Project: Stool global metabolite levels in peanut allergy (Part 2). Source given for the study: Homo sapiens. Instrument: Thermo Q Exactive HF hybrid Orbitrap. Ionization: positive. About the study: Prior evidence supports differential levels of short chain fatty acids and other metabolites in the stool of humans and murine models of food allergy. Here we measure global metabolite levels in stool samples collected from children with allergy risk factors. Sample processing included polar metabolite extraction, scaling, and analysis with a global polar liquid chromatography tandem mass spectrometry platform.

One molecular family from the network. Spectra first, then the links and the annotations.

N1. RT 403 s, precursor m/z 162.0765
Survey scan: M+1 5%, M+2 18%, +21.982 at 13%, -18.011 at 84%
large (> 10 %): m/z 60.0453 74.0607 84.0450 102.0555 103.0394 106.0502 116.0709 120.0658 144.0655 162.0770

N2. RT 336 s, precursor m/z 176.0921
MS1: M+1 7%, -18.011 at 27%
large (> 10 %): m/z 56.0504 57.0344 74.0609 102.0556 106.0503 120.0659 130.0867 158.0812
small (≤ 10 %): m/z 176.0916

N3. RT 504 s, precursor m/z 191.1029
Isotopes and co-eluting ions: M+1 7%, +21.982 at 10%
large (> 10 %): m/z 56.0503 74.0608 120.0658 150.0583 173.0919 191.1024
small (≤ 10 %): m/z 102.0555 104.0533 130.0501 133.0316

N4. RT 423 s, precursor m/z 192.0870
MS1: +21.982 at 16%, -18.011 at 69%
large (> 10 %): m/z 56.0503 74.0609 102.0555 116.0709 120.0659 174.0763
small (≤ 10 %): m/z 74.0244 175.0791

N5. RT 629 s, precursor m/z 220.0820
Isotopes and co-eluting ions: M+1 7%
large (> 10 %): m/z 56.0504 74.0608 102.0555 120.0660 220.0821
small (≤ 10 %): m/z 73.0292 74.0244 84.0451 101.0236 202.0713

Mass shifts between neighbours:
N5 vs N4: delta m/z 27.9951, +CO
N5 vs N2: delta m/z 43.9900, +CO2
N2 vs N1: delta m/z 14.0156, +CH2
N3 vs N2: delta m/z 15.0108, +HN

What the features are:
N5: [M+H]+, C8H13NO6, NC(CCOC(=O)CCC(=O)O)C(=O)O, O-succinyl-homoserine [level 2]. Compound class: Organic acids and derivatives / Carboxylic acids and derivatives.
N4: Main product ions: 174.0763 C7H12NO4+, 102.0555 C4H8NO2+, 74.0609 C3H8NO+, 56.0503 C3H6N+. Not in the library, but it fragments like 3-hydroxybutyroyl homoserine (CC(O)CC(=O)NC(CCO)C(=O)O) offset by -14.0157 = -CH2. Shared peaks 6, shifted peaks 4. Likely C7H13NO5, observed as [M+H]+. Reads as one CH2 fewer (demethylated form or lower homolog). Treat the relationship as a lead only.
N2: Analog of 2 -(Butylamido)-4-hydroxybutanoic acid (CCCC(=O)NC(CCO)C(=O)O); mass difference -14.0157, -CH2. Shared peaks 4, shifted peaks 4. Ion C7H14NO4+, neutral C7H13NO4. Likely change: one CH2 fewer (demethylated form or lower homolog). The scaffold is a hypothesis.
N1: Likely formula C6H11NO4 ([M+H]+, ion C6H12NO4+). (p = 0.94)
N3: Assigned ions: 173.0919 C7H13N2O3+, 120.0658 C4H10NO3+, 74.0608 C3H8NO+, 56.0503 C3H6N+. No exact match. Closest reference: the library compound, CC(O)=NC(C(=O)O)C(C)O ([M+H]+ 162.0761), shifted by +29.0265 (+CH3N). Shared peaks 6, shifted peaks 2. Ion C7H15N2O4+, neutral C7H14N2O4. The link is tentative.
